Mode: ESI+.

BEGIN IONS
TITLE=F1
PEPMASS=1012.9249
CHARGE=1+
601.520 14 C39H69O4+
603.534 16 C39H71O4+
629.550 22 C41H73O4+
685.612 4 C45H81O4+
687.629 27 C45H83O4+
713.644 42 C47H85O4+
715.660 17 C47H87O4+
741.674 3 C49H89O4+
995.899 15 C65H119O6+ (NH3 lost)
1012.925 100 precursor
END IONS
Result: triacylglycerol; TG 62:4; C65H118O6; [M+NH4]+. Eluted at 11.3 min.

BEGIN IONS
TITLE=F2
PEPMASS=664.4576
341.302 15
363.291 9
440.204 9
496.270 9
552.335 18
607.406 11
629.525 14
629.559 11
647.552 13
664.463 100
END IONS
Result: Unknown. Eluted at 11.4 min.

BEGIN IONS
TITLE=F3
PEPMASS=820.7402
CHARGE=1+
521.457 30 C33H61O4+
523.475 4 C33H63O4+
547.474 10 C35H63O4+
549.486 30 C35H65O4+
575.500 13 C37H67O4+
577.519 5 C37H69O4+
603.529 8
762.577 1
803.740 2
820.736 100 precursor
END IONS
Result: [M+NH4]+ of TG 48:2, C51H94O6 (rule-based lipid annotation). Eluted at 11.4 min.

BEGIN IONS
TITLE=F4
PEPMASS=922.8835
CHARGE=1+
523.475 4 C33H63O4+
537.486 11 C34H65O4+
551.502 4 C35H67O4+
565.519 3 C36H69O4+
621.582 6 C40H77O4+
635.596 6 C41H79O4+
649.613 21 C42H81O4+
663.624 9
677.648 7 C44H85O4+
922.870 100 precursor
END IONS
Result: Level 3: TG 55:0 | C58H112O6 | [M+NH4]+. Eluted at 11.4 min.

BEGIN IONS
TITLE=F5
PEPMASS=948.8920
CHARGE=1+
549.489 6 C35H65O4+
563.503 14 C36H67O4+
577.519 10 C37H69O4+
649.613 25 C42H81O4+
661.613 7 C43H81O4+
663.630 5 C43H83O4+
675.629 20 C44H83O4+
677.646 8 C44H85O4+
689.644 9 C45H85O4+
948.895 100 precursor
END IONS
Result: [M+NH4]+ of TG 57:1, C60H114O6 (rule-based lipid annotation). Only the total of carbons and double bonds is known. Eluted at 11.4 min.

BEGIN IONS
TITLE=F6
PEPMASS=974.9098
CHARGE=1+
563.502 5 C36H67O4+
575.502 7 C37H67O4+
577.518 8 C37H69O4+
589.518 9 C38H69O4+
603.536 13 C39H71O4+
675.629 45 C44H83O4+
689.645 12 C45H85O4+
701.645 9 C46H85O4+
703.660 12 C46H87O4+
974.911 100 precursor
END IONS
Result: Level 3: TG 59:2 | C62H116O6 | [M+NH4]+. Eluted at 11.4 min.

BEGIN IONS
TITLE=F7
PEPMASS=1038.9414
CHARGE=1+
289.251 2
627.536 9 C41H71O4+
655.565 6 C43H75O4+
687.628 9 C45H83O4+
713.643 3 C47H85O4+
715.659 25 C47H87O4+
739.661 12 C49H87O4+
1003.905 2 C67H119O5+ (H2O + NH3 lost)
1021.918 11 C67H121O6+ (NH3 lost)
1038.942 100 precursor
END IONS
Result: Best ion formula, uncertain: C67H124NO6+. Eluted at 11.4 min.

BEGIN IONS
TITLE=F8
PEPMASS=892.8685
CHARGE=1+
549.487 8
577.518 13
591.533 4
593.586 56 C39H77O3+
605.541 4
619.602 100 C41H79O3+
621.614 31
647.628 11
875.844 16 C57H111O5+ (NH3 lost)
892.864 86 precursor
END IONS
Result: Best ion formula, uncertain: C57H114NO5+. Eluted at 11.4 min.

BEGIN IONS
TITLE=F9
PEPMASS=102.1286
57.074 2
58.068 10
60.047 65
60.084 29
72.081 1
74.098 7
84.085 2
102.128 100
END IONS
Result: Not annotated. Eluted at 11.5 min.

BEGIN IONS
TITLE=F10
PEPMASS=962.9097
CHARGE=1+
549.488 20 C35H65O4+
551.503 4 C35H67O4+
577.518 54 C37H69O4+
605.550 5 C39H73O4+
661.612 13 C43H81O4+
663.628 60 C43H83O4+
689.644 56 C45H85O4+
691.661 17 C45H87O4+
717.677 11 C47H89O4+
962.911 100 precursor
END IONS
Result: triacylglycerol; TG 58:1; C61H116O6; [M+NH4]+. Sum composition; the individual chains are not resolved. Eluted at 11.5 min.

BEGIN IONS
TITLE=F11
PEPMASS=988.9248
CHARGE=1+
575.503 14 C37H67O4+
577.518 22 C37H69O4+
603.533 49 C39H71O4+
605.548 6 C39H73O4+
687.628 7 C45H83O4+
689.642 73 C45H85O4+
715.658 20 C47H87O4+
717.674 17 C47H89O4+
971.903 8 C63H119O6+ (NH3 lost)
988.926 100 precursor
END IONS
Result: Lipid: TG 60:2 (C63H118O6, [M+NH4]+). Eluted at 11.5 min.

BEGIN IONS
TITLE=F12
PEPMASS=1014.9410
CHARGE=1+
603.533 46 C39H71O4+
631.565 5 C41H75O4+
687.628 6 C45H83O4+
689.643 7 C45H85O4+
715.658 64 C47H87O4+
741.676 3 C49H89O4+
743.690 3 C49H91O4+
997.916 12 C65H121O6+ (NH3 lost)
1011.692 2
1014.941 100 precursor
END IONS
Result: Lipid: TG 62:3 (C65H120O6, [M+NH4]+). Eluted at 11.5 min.

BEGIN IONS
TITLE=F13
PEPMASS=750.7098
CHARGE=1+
369.352 100 C27H45+
733.686 5 C51H89O2+ (NH3 lost)
750.714 35 precursor
END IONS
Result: Fragments are those of a cholesteryl ester. Mass fits CE 24:2, C51H88O2, as [M+NH4]+. Double-bond position and branching are not determined. Eluted at 11.6 min.

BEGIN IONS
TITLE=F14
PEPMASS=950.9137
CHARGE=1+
537.491 7
551.501 12 C35H67O4+
565.516 9 C36H69O4+
649.609 5
651.611 2
663.622 10
677.644 32 C44H85O4+
691.660 7 C45H87O4+
705.677 3 C46H89O4+
950.905 100 precursor
END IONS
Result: [M+NH4]+ of TG 57:0, C60H116O6 (rule-based lipid annotation). Eluted at 11.6 min.

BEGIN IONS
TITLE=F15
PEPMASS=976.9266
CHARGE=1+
563.504 8 C36H67O4+
577.519 20 C37H69O4+
591.534 9 C38H71O4+
675.628 4 C44H83O4+
677.644 30 C44H85O4+
689.644 8 C45H85O4+
691.658 4 C45H87O4+
703.659 22 C46H87O4+
717.667 5
976.925 100 precursor
END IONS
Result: [M+NH4]+ of TG 59:1, C62H118O6 (rule-based lipid annotation). Sum composition; the individual chains are not resolved. Eluted at 11.7 min.

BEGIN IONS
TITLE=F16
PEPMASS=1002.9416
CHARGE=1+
589.520 4 C38H69O4+
591.535 3 C38H71O4+
603.535 25 C39H71O4+
617.548 3 C40H73O4+
689.644 3 C45H85O4+
703.660 50 C46H87O4+
715.659 3 C47H87O4+
717.676 5 C47H89O4+
729.675 3 C48H89O4+
1002.942 100 precursor
END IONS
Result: triacylglycerol; TG 61:2; C64H120O6; [M+NH4]+. Eluted at 11.7 min.

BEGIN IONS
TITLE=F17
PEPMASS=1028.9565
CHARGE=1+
603.530 11
617.550 3 C40H73O4+
629.551 5 C41H73O4+
701.644 2 C46H85O4+
703.659 8 C46H87O4+
715.657 2 C47H87O4+
729.676 26 C48H89O4+
743.688 2 C49H91O4+
1011.926 3 C66H123O6+ (NH3 lost)
1028.959 100 precursor
END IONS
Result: Ion C66H126NO6+, likely [M+NH4]+ of C66H122O6; structure open. (p = 0.90). Eluted at 11.7 min.

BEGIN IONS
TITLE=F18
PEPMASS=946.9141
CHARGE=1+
603.537 13
621.618 11 C41H81O3+
647.574 2
647.633 100 C43H83O3+
673.646 25 C45H85O3+
675.660 10
929.893 9 C61H117O5+ (NH3 lost)
946.910 89 precursor
END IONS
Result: Best ion formula, uncertain: C61H120NO5+. Eluted at 11.8 min.

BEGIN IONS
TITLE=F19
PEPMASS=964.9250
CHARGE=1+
551.502 26 C35H67O4+
579.534 16 C37H71O4+
663.627 20 C43H83O4+
691.659 51 C45H87O4+
719.682 4
964.928 100 precursor
END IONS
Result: triacylglycerol; TG 58:0; C61H118O6; [M+NH4]+. Eluted at 11.8 min.

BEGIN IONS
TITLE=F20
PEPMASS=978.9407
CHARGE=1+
551.503 3 C35H67O4+
565.520 13 C36H69O4+
579.533 9 C37H71O4+
593.550 2 C38H73O4+
663.624 1
677.643 14 C44H85O4+
691.660 14 C45H87O4+
705.672 23 C46H89O4+
719.688 3 C47H91O4+
978.938 100 precursor
END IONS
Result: [M+NH4]+ of TG 59:0, C62H120O6 (rule-based lipid annotation). Eluted at 12.0 min.

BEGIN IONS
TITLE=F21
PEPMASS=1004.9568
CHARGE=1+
577.516 7 C37H69O4+
591.533 15 C38H71O4+
605.549 7 C39H73O4+
691.658 3 C45H87O4+
703.657 8 C46H87O4+
705.675 22 C46H89O4+
717.677 9 C47H89O4+
719.698 2
731.690 8 C48H91O4+
1004.961 100 precursor
END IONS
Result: triacylglycerol; TG 61:1; C64H122O6; [M+NH4]+. Eluted at 12.0 min.

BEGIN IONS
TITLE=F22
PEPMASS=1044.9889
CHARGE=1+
603.533 5 C39H71O4+
605.552 2 C39H73O4+
631.567 16 C41H75O4+
633.581 2 C41H77O4+
659.597 4 C43H79O4+
689.644 4 C45H85O4+
717.675 18 C47H89O4+
743.693 3 C49H91O4+
745.708 27 C49H93O4+
1044.991 100 precursor
END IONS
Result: Best ion formula, uncertain: C67H130NO6+. Eluted at 12.1 min.

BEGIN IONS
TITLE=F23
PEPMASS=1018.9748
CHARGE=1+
577.517 9 C37H69O4+
605.549 26 C39H73O4+
633.580 2 C41H77O4+
689.646 2 C45H85O4+
691.655 4
717.675 26 C47H89O4+
719.691 28 C47H91O4+
745.706 9 C49H93O4+
747.721 1
1018.972 100 precursor
END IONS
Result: Level 3: TG 62:1 | C65H124O6 | [M+NH4]+. Eluted at 12.2 min.

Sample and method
Source: Homo sapiens
Time: 24 hours
Treatment: BSA-oleic acid
Strain: HuH-7_Lok
Material: cells
Genotype: empty vector
Dose: 200 uM
Medium: delipidated serum DMEM
Method: positive mode QTOF
Dataset: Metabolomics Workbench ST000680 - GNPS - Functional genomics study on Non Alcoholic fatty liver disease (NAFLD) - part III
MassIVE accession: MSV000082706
